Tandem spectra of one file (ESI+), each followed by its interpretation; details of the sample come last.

{"spectrum": "S1", "selected_ion_mz": 218.1402, "z": "1+", "peakList": [[56.050, 132, "C3H6N+"], [68.050, 152, "C4H6N+"], [81.045, 147, "C4H5N2+"], [83.060, 154, "C4H7N2+"], [95.060, 184, "C5H7N2+"], [109.076, 245, "C6H9N2+"], [122.071, 169, "C6H8N3+ loss of C5H8N2"], [124.087, 132, "C6H10N3+ loss of C5H6N2"], [134.071, 201, "C7H8N3+ loss of C4H8N2"], [136.087, 226, "C7H10N3+ loss of C4H6N2"], [149.082, 130, "C7H9N4+ loss of C4H7N"], [163.097, 135, "C8H11N4+ loss of C3H5N"], [175.098, 167, "C9H11N4+ loss of C2H5N"], [176.118, 143, "C10H14N3+ loss of CH2N2"], [177.114, 175], [180.077, 202], [201.113, 218, "C11H13N4+ loss of NH3"], [218.140, 1000, "C11H16N5+ precursor"]]}
Interpretation: Composition C11H16N5+; not identified further. Confidence 0.95. It comes off at 308 s.

{"spectrum": "S2", "selected_ion_mz": 211.1076, "z": "1+", "peakList": [[55.055, 153, "C4H7+"], [67.054, 179, "C5H7+"], [69.070, 226, "C5H9+"], [70.065, 1000, "C4H8N+"], [72.081, 222, "C4H10N+"], [81.070, 281, "C6H9+"], [84.044, 208, "C4H6NO+"], [86.096, 741, "C5H12N+"], [95.086, 197, "C7H11+"], [98.060, 363, "C5H8NO+"], [105.033, 92, "C7H5O+"], [113.964, 149], [137.046, 186], [146.973, 163], [149.060, 143, "C9H9O2+ loss of CH6N2O"], [183.113, 244, "C9H15N2O2+ loss of CO"], [183.149, 176], [211.109, 506, "C10H15N2O3+ precursor"]]}
Interpretation: Tentative composition C10H15N2O3+. Confidence 0.69. It comes off at 369 s.

{"spectrum": "S3", "selected_ion_mz": 278.1906, "z": "1+", "peakList": [[58.065, 31, "C3H8N+"], [84.081, 89, "C5H10N+"], [91.054, 383, "C7H7+"], [105.070, 276, "C8H9+"], [117.070, 332, "C9H9+"], [129.070, 50, "C10H9+"], [155.086, 80, "C12H11+"], [178.077, 34], [179.086, 49, "C14H11+ loss of C6H13N"], [191.086, 171, "C15H11+ loss of C5H13N"], [203.085, 31], [203.142, 24], [204.092, 28], [205.101, 47, "C16H13+ loss of C4H11N"], [218.108, 107, "C17H14+•"], [219.175, 306], [233.133, 313, "C18H17+ loss of C2H7N"], [278.190, 1000, "C20H24N+ precursor"]]}
Interpretation: Composition C20H24N+; not identified further. Class: Dibenzocycloheptenes. Confidence 1.00. It comes off at 252 s.

{"spectrum": "S4", "selected_ion_mz": 879.7374, "z": "1+", "peakList": [[67.054, 316, "C5H7+"], [69.070, 160, "C5H9+"], [71.085, 61, "C5H11+"], [79.054, 103, "C6H7+"], [81.070, 405, "C6H9+"], [83.085, 165, "C6H11+"], [91.054, 30, "C7H7+"], [93.070, 105, "C7H9+"], [95.086, 265, "C7H11+"], [97.101, 45, "C7H13+"], [107.086, 31, "C8H11+"], [109.101, 117, "C8H13+"], [123.117, 45, "C9H15+"], [552.502, 30], [597.481, 135], [599.499, 56], [623.497, 99], [879.739, 1000, "C55H100NaO6+ precursor"]]}
Interpretation: C55H100NaO6+; most likely C55H100O6 as [M+Na]+. No structure assigned. Class: Glycerolipids. Confidence 0.91. It comes off at 330 s.

{"spectrum": "S5", "selected_ion_mz": 111.0917, "z": "1+", "peakList": [[56.050, 12], [68.050, 36, "C4H6N+ loss of C2H5N"], [69.045, 68, "C3H5N2+ loss of C3H6"], [70.065, 311, "C4H8N+ loss of C2H3N"], [71.073, 9], [78.999, 8], [83.060, 33, "C4H7N2+ loss of C2H4"], [84.081, 15, "C5H10N+ loss of HCN"], [88.004, 106], [94.065, 24, "C6H8N+ loss of NH3"], [96.068, 15], [97.010, 27], [111.092, 1000, "C6H11N2+ precursor"]]}
Interpretation: Composition C6H11N2+; not identified further. Confidence 1.00. It comes off at 335 s.

{"spectrum": "S6", "selected_ion_mz": 86.0600, "z": "1+", "peakList": [[53.002, 15], [55.018, 33, "C3H3O+ loss of CH5N"], [55.054, 16], [56.050, 31, "C3H6N+ loss of CH2O"], [57.058, 20], [58.065, 229, "C3H8N+ loss of CO"], [59.069, 17], [68.050, 31, "C4H6N+ loss of H2O"], [69.034, 57, "C4H5O+ loss of NH3"], [69.053, 37], [69.057, 42], [69.070, 171], [70.065, 19], [71.061, 31], [71.073, 117], [86.060, 1000, "C4H8NO+ precursor"]]}
Interpretation: C4H8NO+; most likely C4H7NO as [M+H]+. No structure assigned. Confidence 0.97. It comes off at 276 s.

{"spectrum": "S7", "selected_ion_mz": 86.0600, "z": "1+", "peakList": [[53.003, 18], [54.034, 10, "C3H4N+ loss of CH4O"], [55.018, 41, "C3H3O+ loss of CH5N"], [56.050, 29, "C3H6N+ loss of CH2O"], [57.058, 17], [58.065, 236, "C3H8N+ loss of CO"], [59.069, 14], [68.050, 37, "C4H6N+ loss of H2O"], [69.034, 54, "C4H5O+ loss of NH3"], [69.045, 13], [69.053, 42], [69.057, 39], [69.070, 133], [70.065, 18], [71.061, 30], [71.073, 118], [86.060, 1000, "C4H8NO+ precursor"]]}
Interpretation: C4H8NO+; most likely C4H7NO as [M+H]+. No structure assigned. Confidence 0.96. It comes off at 313 s.

{"spectrum": "S8", "selected_ion_mz": 129.0658, "z": "1+", "peakList": [[56.050, 70, "C3H6N+ loss of C2H3NO2"], [58.065, 76, "C3H8N+ loss of C2HNO2"], [59.061, 226, "C2H7N2+ loss of C3H2O2"], [60.045, 132, "C2H6NO+ loss of C3H3NO"], [70.065, 283, "C4H8N+ loss of CHNO2"], [71.069, 141], [72.081, 72], [83.060, 134, "C4H7N2+ loss of CH2O2"], [84.044, 1000, "C4H6NO+ loss of CH3NO"], [84.081, 67], [86.060, 53, "C4H8NO+ loss of HNCO"], [86.097, 46], [87.092, 115], [88.076, 65], [111.092, 85], [112.088, 67], [112.095, 434], [129.066, 141, "C5H9N2O2+ precursor"]]}
Interpretation: Composition C5H9N2O2+; not identified further. Confidence 0.99. It comes off at 319 s.

{"spectrum": "S9", "selected_ion_mz": 210.1713, "z": "1+", "peakList": [[56.050, 525, "C3H6N+"], [58.065, 226, "C3H8N+"], [70.065, 1000, "C4H8N+"], [72.081, 470, "C4H10N+"], [85.076, 252, "C4H9N2+"], [97.076, 840, "C5H9N2+"], [109.076, 534, "C6H9N2+"], [110.071, 522, "C5H8N3+"], [111.092, 950, "C6H11N2+ loss of C4H9N3"], [112.087, 302, "C5H10N3+ loss of C5H10N2"], [113.107, 242, "C6H13N2+ loss of C4H7N3"], [122.071, 224, "C6H8N3+ loss of C4H12N2"], [126.101, 263], [152.118, 675, "C8H14N3+ loss of C2H6N2"], [164.107, 223], [167.130, 296, "C8H15N4+ loss of C2H5N"], [193.145, 259, "C10H17N4+ loss of NH3"], [210.170, 278, "C10H20N5+ precursor"]]}
Interpretation: Tentative composition C10H20N5+. Confidence 0.69. It comes off at 281 s.

{"spectrum": "S10", "selected_ion_mz": 100.1121, "z": "1+", "peakList": [[55.018, 56], [55.055, 266, "C4H7+ loss of C2H7N"], [56.050, 152, "C3H6N+ loss of C3H8"], [57.070, 38, "C4H9+ loss of C2H5N"], [58.029, 50], [58.053, 33], [58.065, 157, "C3H8N+ loss of C3H6"], [59.061, 34], [72.044, 60], [72.068, 31], [72.081, 111, "C4H10N+ loss of C2H4"], [82.029, 70], [82.065, 106], [83.013, 74], [83.024, 86], [83.049, 55], [83.086, 330, "C6H11+ loss of NH3"], [100.112, 1000, "C6H14N+ precursor"]]}
Interpretation: C6H14N+; most likely C6H13N as [M+H]+. No structure assigned. Confidence 0.96. It comes off at 215 s.

{"spectrum": "S11", "selected_ion_mz": 204.1245, "z": "1+", "peakList": [[56.050, 110, "C3H6N+"], [68.050, 131, "C4H6N+"], [81.045, 146, "C4H5N2+"], [95.060, 197, "C5H7N2+"], [97.076, 115, "C5H9N2+"], [110.071, 134, "C5H8N3+ loss of C5H6N2"], [120.056, 116, "C6H6N3+ loss of C4H8N2"], [121.076, 115, "C7H9N2+ loss of C3H5N3"], [122.071, 315, "C6H8N3+ loss of C4H6N2"], [136.087, 231, "C7H10N3+ loss of C3H4N2"], [138.055, 174], [161.083, 173, "C8H9N4+ loss of C2H5N"], [162.103, 160, "C9H12N3+ loss of CH2N2"], [163.098, 471, "C8H11N4+ loss of C2H3N"], [164.106, 117, "C8H12N4+•"], [177.114, 112], [187.098, 193, "C10H11N4+ loss of NH3"], [204.125, 1000, "C10H14N5+ precursor"]]}
Interpretation: Composition C10H14N5+; not identified further. Confidence 0.95. It comes off at 310 s.

{"spectrum": "S12", "selected_ion_mz": 111.0917, "z": "1+", "peakList": [[55.054, 12], [56.050, 12], [68.050, 47, "C4H6N+ loss of C2H5N"], [69.045, 74, "C3H5N2+ loss of C3H6"], [70.065, 323, "C4H8N+ loss of C2H3N"], [78.999, 8], [83.060, 39, "C4H7N2+ loss of C2H4"], [84.081, 14, "C5H10N+ loss of HCN"], [88.004, 105], [93.045, 11], [94.029, 17], [94.065, 25, "C6H8N+ loss of NH3"], [96.068, 13], [97.010, 34], [100.011, 14], [111.092, 1000, "C6H11N2+ precursor"]]}
Interpretation: Composition C6H11N2+; not identified further. Confidence 1.00. It comes off at 220 s.

{"spectrum": "S13", "selected_ion_mz": 191.1795, "z": "1+", "peakList": [[55.055, 115, "C4H7+"], [69.070, 73, "C5H9+"], [79.055, 57, "C6H7+"], [83.086, 211, "C6H11+"], [91.054, 73, "C7H7+"], [93.070, 169, "C7H9+ loss of C7H14"], [105.070, 72, "C8H9+ loss of C6H14"], [107.086, 313, "C8H11+ loss of C6H12"], [108.904, 262], [109.076, 73], [109.101, 60, "C8H13+ loss of C6H10"], [119.085, 191, "C9H11+ loss of C5H12"], [121.101, 442, "C9H13+ loss of C5H10"], [135.117, 1000, "C10H15+ loss of C4H8"], [149.082, 241], [149.132, 177, "C11H17+ loss of C3H6"], [149.931, 129], [191.179, 348, "C14H23+ precursor"]]}
Interpretation: Composition C14H23+; not identified further. Confidence 1.00. It comes off at 228 s.
Structure candidates for C14H24O [M+H-H2O]+, most likely first: CC(C)=CC1(O)C2(C)CCC(C2)C1(C)C (4%) | 2-methyl-4-(2,6,6-trimethylcyclohexen-1-yl)but-3-en-2-ol, CC1=C(C=CC(C)(C)O)C(C)(C)CCC1 (4%) | 1,2,3,3,5,6-hexamethylbicyclo[2.2.2]oct-5-en-2-ol, CC1=C(C)C2(C)CCC1C(C)(C)C2(C)O (3%) | none of these (89%)

{"spectrum": "S14", "selected_ion_mz": 81.0448, "z": "1+", "peakList": [[53.039, 200], [53.998, 59], [54.034, 1000, "C3H4N+ loss of HCN"], [62.990, 68], [79.054, 118], [81.045, 697, "C4H5N2+ precursor"]]}
Interpretation: Composition C4H5N2+; not identified further. Possibly formed in the source. Confidence 0.98. It comes off at 212 s.

{"spectrum": "S15", "selected_ion_mz": 140.1182, "z": "1+", "peakList": [[56.050, 90, "C3H6N+ loss of C4H8N2"], [57.045, 97, "C2H5N2+ loss of C5H9N"], [58.029, 170], [58.065, 46, "C3H8N+ loss of C4H6N2"], [68.050, 49, "C4H6N+ loss of C3H8N2"], [70.065, 51, "C4H8N+ loss of C3H6N2"], [71.061, 65, "C3H7N2+ loss of C4H7N"], [81.045, 42, "C4H5N2+ loss of C3H9N"], [82.065, 65, "C5H8N+ loss of C2H6N2"], [95.060, 65, "C5H7N2+ loss of C2H7N"], [97.076, 69, "C5H9N2+ loss of C2H5N"], [98.071, 1000, "C4H8N3+ loss of C3H6"], [98.096, 53, "C6H12N+ loss of CH2N2"], [99.055, 173], [99.092, 65, "C5H11N2+ loss of C2H3N"], [122.071, 529], [123.092, 60, "C7H11N2+ loss of NH3"], [140.118, 339, "C7H14N3+ precursor"]]}
Interpretation: Composition C7H14N3+; not identified further. Confidence 1.00. It comes off at 301 s.

{"spectrum": "S16", "selected_ion_mz": 140.1181, "z": "1+", "peakList": [[56.050, 108, "C3H6N+ loss of C4H8N2"], [57.045, 103, "C2H5N2+ loss of C5H9N"], [58.029, 188], [58.065, 60, "C3H8N+ loss of C4H6N2"], [68.049, 49, "C4H6N+ loss of C3H8N2"], [70.065, 60, "C4H8N+ loss of C3H6N2"], [71.060, 57, "C3H7N2+ loss of C4H7N"], [82.065, 69, "C5H8N+ loss of C2H6N2"], [95.060, 76, "C5H7N2+ loss of C2H7N"], [97.076, 65, "C5H9N2+ loss of C2H5N"], [98.071, 1000, "C4H8N3+ loss of C3H6"], [99.055, 177], [99.092, 75, "C5H11N2+ loss of C2H3N"], [112.087, 44, "C5H10N3+ loss of C2H4"], [116.972, 45], [122.071, 568], [123.092, 63, "C7H11N2+ loss of NH3"], [140.118, 399, "C7H14N3+ precursor"]]}
Interpretation: Composition C7H14N3+; not identified further. Confidence 1.00. It comes off at 281 s.

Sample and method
Instrument: Q Exactive
Method: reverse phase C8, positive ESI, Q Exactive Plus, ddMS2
Run type: blank
Title: Mice GIMap Large-Intestine Positive
